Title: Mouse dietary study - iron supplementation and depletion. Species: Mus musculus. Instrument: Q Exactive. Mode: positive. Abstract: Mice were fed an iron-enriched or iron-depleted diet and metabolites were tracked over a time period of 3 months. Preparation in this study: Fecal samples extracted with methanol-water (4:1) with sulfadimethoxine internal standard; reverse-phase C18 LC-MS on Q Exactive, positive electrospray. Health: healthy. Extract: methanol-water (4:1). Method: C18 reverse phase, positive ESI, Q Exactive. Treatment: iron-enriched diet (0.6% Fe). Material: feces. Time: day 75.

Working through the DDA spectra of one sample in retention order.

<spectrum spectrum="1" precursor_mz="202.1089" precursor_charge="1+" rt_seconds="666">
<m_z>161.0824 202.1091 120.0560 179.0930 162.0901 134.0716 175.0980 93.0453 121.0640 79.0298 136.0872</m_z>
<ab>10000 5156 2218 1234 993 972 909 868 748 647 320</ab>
<annotation>"C8H9N4+ (C2H3N lost)" "C10H12N5+ precursor" "C6H6N3+ (C4H6N2 lost)" "" "" "C7H8N3+ (C3H4N2 lost)" "C9H11N4+ (HCN lost)" "C5H5N2+ (C5H7N3 lost)" "" "C4H3N2+ (C6H9N3 lost)" ""</annotation>
</spectrum>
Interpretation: The ion is C10H12N5+. Estimated probability 0.99.

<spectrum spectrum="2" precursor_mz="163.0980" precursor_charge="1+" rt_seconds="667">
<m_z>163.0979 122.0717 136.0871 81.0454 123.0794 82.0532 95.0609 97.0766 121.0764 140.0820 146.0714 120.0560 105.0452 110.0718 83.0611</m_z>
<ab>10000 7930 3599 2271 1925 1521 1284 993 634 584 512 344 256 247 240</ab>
<annotation>"C8H11N4+ precursor" "C6H8N3+ (C2H3N lost)" "C7H10N3+ (HCN lost)" "C4H5N2+ (C4H6N2 lost)" "C6H9N3+•" "" "C5H7N2+ (C3H4N2 lost)" "C5H9N2+ (C3H2N2 lost)" "C7H9N2+ (CH2N2 lost)" "" "C8H8N3+ (NH3 lost)" "C6H6N3+ (C2H5N lost)" "" "" ""</annotation>
</spectrum>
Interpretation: The ion is C8H11N4+. Estimated probability 1.00.

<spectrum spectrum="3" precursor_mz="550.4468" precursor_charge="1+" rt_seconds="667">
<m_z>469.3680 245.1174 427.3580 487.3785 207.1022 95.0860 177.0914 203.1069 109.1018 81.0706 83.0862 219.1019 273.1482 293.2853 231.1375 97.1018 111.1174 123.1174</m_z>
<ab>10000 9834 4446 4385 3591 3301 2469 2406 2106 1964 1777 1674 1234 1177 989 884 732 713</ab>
<annotation>"C31H49O3+ (C2H11NO2 lost)" "C15H17O3+" "" "C31H51O4+ (C2H9NO lost)" "C12H15O3+" "C7H11+" "C11H13O2+" "C13H15O2+" "C8H13+" "C6H9+" "C6H11+" "C13H15O3+" "" "C20H37O+" "" "C7H13+" "C8H15+" "C9H15+"</annotation>
</spectrum>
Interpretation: Ion C33H60NO5+, likely [M+NH4]+ of C33H56O5; structure open. Estimated probability 0.96.

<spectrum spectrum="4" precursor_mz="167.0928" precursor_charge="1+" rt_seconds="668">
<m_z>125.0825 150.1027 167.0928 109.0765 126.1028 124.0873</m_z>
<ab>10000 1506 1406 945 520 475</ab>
<annotation>"C5H9N4+ (C2H2O lost)" "" "C7H11N4O+ precursor" "C6H9N2+ (CH2N2O lost)" "" "C6H10N3+ (HNCO lost)"</annotation>
</spectrum>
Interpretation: Ion C7H11N4O+, likely [M+H]+ of C7H10N4O; structure open. Estimated probability 0.94.
Structure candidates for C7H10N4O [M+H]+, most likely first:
- CC(=O)Nc1nc(C)nc(C)n1 (in silico) (6%)
- CC(=O)Nc1nnc(C)c(C)n1 (in silico) (5%)
- N-[6-(methylamino)pyrimidin-4-yl]acetamide, CNc1cc(NC(C)=O)ncn1 (4%)
- something else (85%)

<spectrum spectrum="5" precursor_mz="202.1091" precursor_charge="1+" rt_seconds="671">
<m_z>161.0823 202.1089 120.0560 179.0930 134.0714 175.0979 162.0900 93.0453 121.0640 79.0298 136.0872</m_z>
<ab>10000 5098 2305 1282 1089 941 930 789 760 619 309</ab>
<annotation>"C8H9N4+ (C2H3N lost)" "C10H12N5+ precursor" "C6H6N3+ (C4H6N2 lost)" "" "C7H8N3+ (C3H4N2 lost)" "C9H11N4+ (HCN lost)" "" "C5H5N2+ (C5H7N3 lost)" "" "C4H3N2+ (C6H9N3 lost)" ""</annotation>
</spectrum>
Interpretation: The ion is C10H12N5+. Estimated probability 0.99.

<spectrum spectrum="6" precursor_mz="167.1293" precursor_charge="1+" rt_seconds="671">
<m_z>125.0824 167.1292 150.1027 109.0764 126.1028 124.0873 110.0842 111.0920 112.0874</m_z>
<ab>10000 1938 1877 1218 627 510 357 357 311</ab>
<annotation>"C5H9N4+ (C3H6 lost)" "C8H15N4+ precursor" "C8H12N3+ (NH3 lost)" "C6H9N2+ (C2H6N2 lost)" "C6H12N3+ (C2H3N lost)" "C6H10N3+ (C2H5N lost)" "" "" ""</annotation>
</spectrum>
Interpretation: Ion C8H15N4+, likely [M+H]+ of C8H14N4; structure open. Estimated probability 0.89.

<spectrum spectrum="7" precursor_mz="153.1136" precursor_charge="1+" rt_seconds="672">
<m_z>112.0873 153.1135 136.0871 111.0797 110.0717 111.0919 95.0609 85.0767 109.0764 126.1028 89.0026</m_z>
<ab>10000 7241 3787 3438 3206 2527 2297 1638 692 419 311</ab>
<annotation>"C5H10N3+ (C2H3N lost)" "C7H13N4+ precursor" "C7H10N3+ (NH3 lost)" "" "C5H8N3+ (C2H5N lost)" "C6H11N2+ (CH2N2 lost)" "C5H7N2+ (C2H6N2 lost)" "C4H9N2+ (C3H4N2 lost)" "C6H9N2+ (CH4N2 lost)" "C6H12N3+ (HCN lost)" ""</annotation>
</spectrum>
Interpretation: The ion is C7H13N4+. Estimated probability 1.00.

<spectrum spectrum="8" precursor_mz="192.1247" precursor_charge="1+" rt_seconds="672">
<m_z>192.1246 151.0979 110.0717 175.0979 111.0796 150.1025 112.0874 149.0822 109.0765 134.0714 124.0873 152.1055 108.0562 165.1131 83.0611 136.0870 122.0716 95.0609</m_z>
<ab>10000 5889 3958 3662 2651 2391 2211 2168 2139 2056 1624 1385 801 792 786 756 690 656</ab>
<annotation>"C9H14N5+ precursor" "C7H11N4+ (C2H3N lost)" "C5H8N3+ (C4H6N2 lost)" "C9H11N4+ (NH3 lost)" "" "C8H12N3+ (CH2N2 lost)" "C5H10N3+ (C4H4N2 lost)" "C7H9N4+ (C2H5N lost)" "C6H9N2+ (C3H5N3 lost)" "C7H8N3+ (C2H6N2 lost)" "C6H10N3+ (C3H4N2 lost)" "C7H12N4+•" "C5H6N3+ (C4H8N2 lost)" "" "C4H7N2+ (C5H7N3 lost)" "C7H10N3+ (C2H4N2 lost)" "C6H8N3+ (C3H6N2 lost)" "C5H7N2+ (C4H7N3 lost)"</annotation>
</spectrum>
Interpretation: The ion is C9H14N5+. Estimated probability 1.00.

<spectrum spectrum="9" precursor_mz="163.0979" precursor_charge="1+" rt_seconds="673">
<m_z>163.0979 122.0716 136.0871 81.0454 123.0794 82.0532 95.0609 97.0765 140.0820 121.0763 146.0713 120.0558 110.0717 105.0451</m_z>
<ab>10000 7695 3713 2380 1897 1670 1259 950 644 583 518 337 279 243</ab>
<annotation>"C8H11N4+ precursor" "C6H8N3+ (C2H3N lost)" "C7H10N3+ (HCN lost)" "C4H5N2+ (C4H6N2 lost)" "C6H9N3+•" "" "C5H7N2+ (C3H4N2 lost)" "C5H9N2+ (C3H2N2 lost)" "" "C7H9N2+ (CH2N2 lost)" "C8H8N3+ (NH3 lost)" "C6H6N3+ (C2H5N lost)" "" ""</annotation>
</spectrum>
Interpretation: The ion is C8H11N4+. Estimated probability 1.00.

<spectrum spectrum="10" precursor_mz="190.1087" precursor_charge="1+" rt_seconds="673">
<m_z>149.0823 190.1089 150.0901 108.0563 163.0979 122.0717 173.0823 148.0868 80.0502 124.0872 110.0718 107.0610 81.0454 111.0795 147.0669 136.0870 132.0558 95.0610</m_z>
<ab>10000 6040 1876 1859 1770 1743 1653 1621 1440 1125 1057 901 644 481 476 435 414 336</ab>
<annotation>"C7H9N4+ (C2H3N lost)" "C9H12N5+ precursor" "C7H10N4+•" "C5H6N3+ (C4H6N2 lost)" "C8H11N4+ (HCN lost)" "C6H8N3+ (C3H4N2 lost)" "C9H9N4+ (NH3 lost)" "C8H10N3+ (CH2N2 lost)" "C5H6N+ (C4H6N4 lost)" "C6H10N3+ (C3H2N2 lost)" "C5H8N3+ (C4H4N2 lost)" "C6H7N2+ (C3H5N3 lost)" "C4H5N2+ (C5H7N3 lost)" "" "C7H7N4+ (C2H5N lost)" "C7H10N3+ (C2H2N2 lost)" "C7H6N3+ (C2H6N2 lost)" ""</annotation>
</spectrum>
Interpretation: The ion is C9H12N5+. Estimated probability 0.99.

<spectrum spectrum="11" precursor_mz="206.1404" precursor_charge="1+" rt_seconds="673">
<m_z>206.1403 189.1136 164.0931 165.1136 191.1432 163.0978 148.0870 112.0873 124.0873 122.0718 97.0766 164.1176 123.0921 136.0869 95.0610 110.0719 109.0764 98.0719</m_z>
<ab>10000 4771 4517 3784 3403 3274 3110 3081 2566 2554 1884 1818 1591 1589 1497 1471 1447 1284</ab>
<annotation>"C10H16N5+ precursor" "C10H13N4+ (NH3 lost)" "C7H10N5+ (C3H6 lost)" "C8H13N4+ (C2H3N lost)" "" "C8H11N4+ (C2H5N lost)" "C8H10N3+ (C2H6N2 lost)" "C5H10N3+ (C5H6N2 lost)" "C6H10N3+ (C4H6N2 lost)" "C6H8N3+ (C4H8N2 lost)" "C5H9N2+ (C5H7N3 lost)" "" "C7H11N2+ (C3H5N3 lost)" "C7H10N3+ (C3H6N2 lost)" "C5H7N2+ (C5H9N3 lost)" "C5H8N3+ (C5H8N2 lost)" "C6H9N2+ (C4H7N3 lost)" "C4H8N3+ (C6H8N2 lost)"</annotation>
</spectrum>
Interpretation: The ion is C10H16N5+. Estimated probability 0.97.

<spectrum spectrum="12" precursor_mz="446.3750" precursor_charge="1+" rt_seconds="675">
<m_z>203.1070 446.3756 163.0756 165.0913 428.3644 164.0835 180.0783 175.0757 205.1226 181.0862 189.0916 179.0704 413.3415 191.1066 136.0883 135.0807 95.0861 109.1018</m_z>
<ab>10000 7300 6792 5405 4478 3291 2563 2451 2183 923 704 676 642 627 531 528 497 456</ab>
<annotation>"C13H15O2+" "C27H48N3O2+ precursor" "C10H11O2+" "C10H13O2+" "C27H46N3O+ (H2O lost)" "" "C8H10N3O2+" "C11H11O2+" "C13H17O2+" "" "C12H13O2+" "" "" "C12H15O2+" "C7H10N3+" "C9H11O+" "C7H11+" "C8H13+"</annotation>
</spectrum>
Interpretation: Ion C27H48N3O2+; neutral C27H47N3O2, RDBE 6; structure open.

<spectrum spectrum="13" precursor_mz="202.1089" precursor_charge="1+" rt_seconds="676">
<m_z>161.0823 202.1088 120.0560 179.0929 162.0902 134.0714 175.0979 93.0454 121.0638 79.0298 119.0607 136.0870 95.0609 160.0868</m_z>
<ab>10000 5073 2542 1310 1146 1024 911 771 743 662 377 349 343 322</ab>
<annotation>"C8H9N4+ (C2H3N lost)" "C10H12N5+ precursor" "C6H6N3+ (C4H6N2 lost)" "" "C8H10N4+•" "C7H8N3+ (C3H4N2 lost)" "C9H11N4+ (HCN lost)" "C5H5N2+ (C5H7N3 lost)" "" "C4H3N2+ (C6H9N3 lost)" "" "" "" ""</annotation>
</spectrum>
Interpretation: The ion is C10H12N5+. Estimated probability 0.99.

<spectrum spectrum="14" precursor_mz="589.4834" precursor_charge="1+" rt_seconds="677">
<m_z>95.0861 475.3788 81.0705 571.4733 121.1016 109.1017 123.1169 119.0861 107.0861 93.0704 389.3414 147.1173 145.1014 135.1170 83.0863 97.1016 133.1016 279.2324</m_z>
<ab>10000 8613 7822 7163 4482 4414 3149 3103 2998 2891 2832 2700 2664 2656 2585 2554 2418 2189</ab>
<annotation>"C7H11+" "C30H51O4+ (C7H14O lost)" "C6H9+" "C37H63O4+ (H2O lost)" "C9H13+" "C8H13+" "C9H15+" "C9H11+" "C8H11+" "C7H9+" "C26H45O2+" "C11H15+" "C11H13+" "C10H15+" "C6H11+" "C7H13+" "C10H13+" "C18H31O2+"</annotation>
</spectrum>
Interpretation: Tentative composition C37H65O5+. This ion alone may not settle the call. Estimated probability 0.75.

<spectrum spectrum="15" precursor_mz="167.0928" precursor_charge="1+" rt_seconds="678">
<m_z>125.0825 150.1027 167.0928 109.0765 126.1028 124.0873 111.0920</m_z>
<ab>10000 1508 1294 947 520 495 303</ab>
<annotation>"C5H9N4+ (C2H2O lost)" "" "C7H11N4O+ precursor" "C6H9N2+ (CH2N2O lost)" "" "C6H10N3+ (HNCO lost)" ""</annotation>
</spectrum>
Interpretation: Ion C7H11N4O+, likely [M+H]+ of C7H10N4O; structure open. Class: Organonitrogen compounds. Estimated probability 0.91.
Structure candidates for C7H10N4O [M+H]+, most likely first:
- CC(=O)Nc1nc(C)nc(C)n1 (in silico) (9%)
- CC(=O)Nc1nnc(C)c(C)n1 (in silico) (5%)
- N-(4-amino-2-methylpyrimidin-5-yl)acetamide, CC(=O)Nc1cnc(C)nc1N (4%)
- something else (82%)

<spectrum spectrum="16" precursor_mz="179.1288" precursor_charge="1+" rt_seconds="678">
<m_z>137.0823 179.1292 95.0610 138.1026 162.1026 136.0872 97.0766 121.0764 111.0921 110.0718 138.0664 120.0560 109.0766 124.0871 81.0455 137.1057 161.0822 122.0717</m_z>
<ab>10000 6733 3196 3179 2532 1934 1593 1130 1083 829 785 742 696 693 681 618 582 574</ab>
<annotation>"C6H9N4+ (C3H6 lost)" "C9H15N4+ precursor" "C5H7N2+ (C4H8N2 lost)" "C7H12N3+ (C2H3N lost)" "C9H12N3+ (NH3 lost)" "C7H10N3+ (C2H5N lost)" "C5H9N2+ (C4H6N2 lost)" "C7H9N2+ (C2H6N2 lost)" "C6H11N2+ (C3H4N2 lost)" "C5H8N3+ (C4H7N lost)" "" "C6H6N3+ (C3H9N lost)" "C6H9N2+ (C3H6N2 lost)" "C6H10N3+ (C3H5N lost)" "C4H5N2+ (C5H10N2 lost)" "" "" "C6H8N3+ (C3H7N lost)"</annotation>
</spectrum>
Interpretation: The ion is C9H15N4+. Estimated probability 0.99.

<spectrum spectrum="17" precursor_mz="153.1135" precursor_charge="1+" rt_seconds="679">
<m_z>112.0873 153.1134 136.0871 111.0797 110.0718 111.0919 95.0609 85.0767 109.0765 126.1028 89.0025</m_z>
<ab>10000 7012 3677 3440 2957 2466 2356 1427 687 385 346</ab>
<annotation>"C5H10N3+ (C2H3N lost)" "C7H13N4+ precursor" "C7H10N3+ (NH3 lost)" "" "C5H8N3+ (C2H5N lost)" "C6H11N2+ (CH2N2 lost)" "C5H7N2+ (C2H6N2 lost)" "C4H9N2+ (C3H4N2 lost)" "C6H9N2+ (CH4N2 lost)" "" ""</annotation>
</spectrum>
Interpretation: The ion is C7H13N4+. Estimated probability 1.00.

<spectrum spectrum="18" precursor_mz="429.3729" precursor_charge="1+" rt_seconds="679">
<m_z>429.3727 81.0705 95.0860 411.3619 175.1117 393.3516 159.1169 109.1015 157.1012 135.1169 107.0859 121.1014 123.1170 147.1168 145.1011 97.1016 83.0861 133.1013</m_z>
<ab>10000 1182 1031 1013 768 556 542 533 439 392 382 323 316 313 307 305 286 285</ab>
<annotation>"C29H49O2+ precursor" "C6H9+" "C7H11+" "C29H47O+ (H2O lost)" "C12H15O+" "C29H45+ (2 H2O lost)" "C12H15+" "C8H13+" "C12H13+" "C10H15+" "C8H11+" "C9H13+" "C9H15+" "C11H15+" "C11H13+" "C7H13+" "C6H11+" "C10H13+"</annotation>
</spectrum>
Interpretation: The ion is C29H49O2+. Estimated probability 1.00.

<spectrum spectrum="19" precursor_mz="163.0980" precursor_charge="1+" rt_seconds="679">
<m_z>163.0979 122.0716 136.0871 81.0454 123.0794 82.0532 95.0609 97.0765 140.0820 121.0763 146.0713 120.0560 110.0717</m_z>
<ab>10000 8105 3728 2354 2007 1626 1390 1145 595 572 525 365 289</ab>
<annotation>"C8H11N4+ precursor" "C6H8N3+ (C2H3N lost)" "C7H10N3+ (HCN lost)" "C4H5N2+ (C4H6N2 lost)" "C6H9N3+•" "" "C5H7N2+ (C3H4N2 lost)" "C5H9N2+ (C3H2N2 lost)" "" "C7H9N2+ (CH2N2 lost)" "C8H8N3+ (NH3 lost)" "C6H6N3+ (C2H5N lost)" ""</annotation>
</spectrum>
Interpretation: The ion is C8H11N4+. Estimated probability 1.00.

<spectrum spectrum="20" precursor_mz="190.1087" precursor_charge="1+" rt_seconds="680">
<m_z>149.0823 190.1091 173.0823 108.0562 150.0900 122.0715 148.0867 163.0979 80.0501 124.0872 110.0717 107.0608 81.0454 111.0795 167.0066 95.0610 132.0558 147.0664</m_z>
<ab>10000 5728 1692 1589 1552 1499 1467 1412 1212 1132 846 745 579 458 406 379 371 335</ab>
<annotation>"C7H9N4+ (C2H3N lost)" "C9H12N5+ precursor" "C9H9N4+ (NH3 lost)" "C5H6N3+ (C4H6N2 lost)" "C7H10N4+•" "C6H8N3+ (C3H4N2 lost)" "C8H10N3+ (CH2N2 lost)" "C8H11N4+ (HCN lost)" "C5H6N+ (C4H6N4 lost)" "C6H10N3+ (C3H2N2 lost)" "C5H8N3+ (C4H4N2 lost)" "C6H7N2+ (C3H5N3 lost)" "C4H5N2+ (C5H7N3 lost)" "" "" "" "" ""</annotation>
</spectrum>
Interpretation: The ion is C9H12N5+. Estimated probability 0.99.

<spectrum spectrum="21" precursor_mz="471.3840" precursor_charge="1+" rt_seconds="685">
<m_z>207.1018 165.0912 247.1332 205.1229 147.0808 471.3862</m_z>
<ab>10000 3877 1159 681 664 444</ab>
<annotation>"C12H15O3+" "C10H13O2+" "C15H19O3+" "C13H17O2+" "C10H11O+" "C31H51O3+ precursor"</annotation>
</spectrum>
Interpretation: The ion is C31H51O3+. Estimated probability 1.00.

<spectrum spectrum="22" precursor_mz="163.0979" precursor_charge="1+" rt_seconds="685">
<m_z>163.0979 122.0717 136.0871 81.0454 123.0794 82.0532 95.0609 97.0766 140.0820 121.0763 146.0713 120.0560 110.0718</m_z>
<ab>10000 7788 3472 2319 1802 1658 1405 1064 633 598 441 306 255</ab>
<annotation>"C8H11N4+ precursor" "C6H8N3+ (C2H3N lost)" "C7H10N3+ (HCN lost)" "C4H5N2+ (C4H6N2 lost)" "C6H9N3+•" "" "C5H7N2+ (C3H4N2 lost)" "C5H9N2+ (C3H2N2 lost)" "" "C7H9N2+ (CH2N2 lost)" "C8H8N3+ (NH3 lost)" "" ""</annotation>
</spectrum>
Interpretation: The ion is C8H11N4+. Estimated probability 1.00.

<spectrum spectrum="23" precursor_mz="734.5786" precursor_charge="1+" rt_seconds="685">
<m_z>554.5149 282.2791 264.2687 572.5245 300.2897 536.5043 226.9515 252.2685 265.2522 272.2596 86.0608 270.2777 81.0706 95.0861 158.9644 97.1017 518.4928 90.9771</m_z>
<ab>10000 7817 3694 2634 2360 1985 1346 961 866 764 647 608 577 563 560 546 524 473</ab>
<annotation>"C34H68NO4+ (C6H12O6 lost)" "C18H36NO+" "C18H34N+" "C34H70NO5+ (C6H10O5 lost)" "C18H38NO2+" "C34H66NO3+ (C6H14O7 lost)" "" "C17H34N+" "" "C16H34NO2+" "C4H8NO+" "" "C6H9+" "C7H11+" "" "C7H13+" "" ""</annotation>
</spectrum>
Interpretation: Ion C40H80NO10+, likely [M+H]+ of C40H79NO10; structure open. Class: Sphingolipids. Estimated probability 0.99.

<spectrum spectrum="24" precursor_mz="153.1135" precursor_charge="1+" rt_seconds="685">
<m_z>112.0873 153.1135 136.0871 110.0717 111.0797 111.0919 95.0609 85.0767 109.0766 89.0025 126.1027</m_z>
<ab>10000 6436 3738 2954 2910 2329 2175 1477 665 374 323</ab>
<annotation>"C5H10N3+ (C2H3N lost)" "C7H13N4+ precursor" "C7H10N3+ (NH3 lost)" "C5H8N3+ (C2H5N lost)" "" "C6H11N2+ (CH2N2 lost)" "C5H7N2+ (C2H6N2 lost)" "C4H9N2+ (C3H4N2 lost)" "C6H9N2+ (CH4N2 lost)" "" ""</annotation>
</spectrum>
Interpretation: The ion is C7H13N4+. Estimated probability 1.00.

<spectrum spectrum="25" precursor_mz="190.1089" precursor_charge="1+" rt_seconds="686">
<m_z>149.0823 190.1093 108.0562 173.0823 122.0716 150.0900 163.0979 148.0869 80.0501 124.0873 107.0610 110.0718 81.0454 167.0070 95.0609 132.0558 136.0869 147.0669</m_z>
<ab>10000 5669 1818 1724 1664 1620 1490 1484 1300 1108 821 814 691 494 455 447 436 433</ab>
<annotation>"C7H9N4+ (C2H3N lost)" "C9H12N5+ precursor" "C5H6N3+ (C4H6N2 lost)" "C9H9N4+ (NH3 lost)" "C6H8N3+ (C3H4N2 lost)" "C7H10N4+•" "C8H11N4+ (HCN lost)" "C8H10N3+ (CH2N2 lost)" "C5H6N+ (C4H6N4 lost)" "C6H10N3+ (C3H2N2 lost)" "C6H7N2+ (C3H5N3 lost)" "C5H8N3+ (C4H4N2 lost)" "C4H5N2+ (C5H7N3 lost)" "" "C5H7N2+ (C4H5N3 lost)" "C7H6N3+ (C2H6N2 lost)" "C7H10N3+ (C2H2N2 lost)" "C7H7N4+ (C2H5N lost)"</annotation>
</spectrum>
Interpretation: The ion is C9H12N5+. Estimated probability 0.99.

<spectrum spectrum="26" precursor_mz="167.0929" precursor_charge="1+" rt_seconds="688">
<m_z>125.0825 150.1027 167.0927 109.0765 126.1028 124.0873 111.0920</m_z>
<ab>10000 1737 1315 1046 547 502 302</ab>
<annotation>"C5H9N4+ (C2H2O lost)" "" "C7H11N4O+ precursor" "C6H9N2+ (CH2N2O lost)" "" "C6H10N3+ (HNCO lost)" ""</annotation>
</spectrum>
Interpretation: Ion C7H11N4O+, likely [M+H]+ of C7H10N4O; structure open. Estimated probability 0.93.
Structure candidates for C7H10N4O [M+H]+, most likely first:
- CC(=O)Nc1nc(C)nc(C)n1 (in silico) (6%)
- CC(=O)Nc1nnc(C)c(C)n1 (in silico) (5%)
- N-[6-(methylamino)pyrimidin-4-yl]acetamide, CNc1cc(NC(C)=O)ncn1 (4%)
- something else (85%)

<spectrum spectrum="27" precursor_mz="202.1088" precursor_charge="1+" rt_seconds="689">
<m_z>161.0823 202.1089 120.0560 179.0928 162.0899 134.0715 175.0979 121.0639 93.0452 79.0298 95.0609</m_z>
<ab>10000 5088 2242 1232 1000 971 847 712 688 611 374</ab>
<annotation>"C8H9N4+ (C2H3N lost)" "C10H12N5+ precursor" "C6H6N3+ (C4H6N2 lost)" "" "C8H10N4+•" "C7H8N3+ (C3H4N2 lost)" "C9H11N4+ (HCN lost)" "" "C5H5N2+ (C5H7N3 lost)" "C4H3N2+ (C6H9N3 lost)" ""</annotation>
</spectrum>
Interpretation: The ion is C10H12N5+. Estimated probability 0.99.

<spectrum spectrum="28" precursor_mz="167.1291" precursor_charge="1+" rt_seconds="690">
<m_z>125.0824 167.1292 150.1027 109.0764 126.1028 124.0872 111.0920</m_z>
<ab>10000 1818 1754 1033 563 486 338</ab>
<annotation>"C5H9N4+ (C3H6 lost)" "C8H15N4+ precursor" "C8H12N3+ (NH3 lost)" "C6H9N2+ (C2H6N2 lost)" "C6H12N3+ (C2H3N lost)" "C6H10N3+ (C2H5N lost)" ""</annotation>
</spectrum>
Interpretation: Ion C8H15N4+, likely [M+H]+ of C8H14N4; structure open. Estimated probability 0.89.

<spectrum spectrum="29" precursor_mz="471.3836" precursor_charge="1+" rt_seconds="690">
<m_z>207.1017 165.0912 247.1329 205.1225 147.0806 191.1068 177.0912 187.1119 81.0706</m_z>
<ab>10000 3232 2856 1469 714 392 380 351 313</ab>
<annotation>"C12H15O3+" "C10H13O2+" "C15H19O3+" "C13H17O2+" "C10H11O+" "" "" "" ""</annotation>
</spectrum>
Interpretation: The ion is C31H51O3+. Estimated probability 1.00.
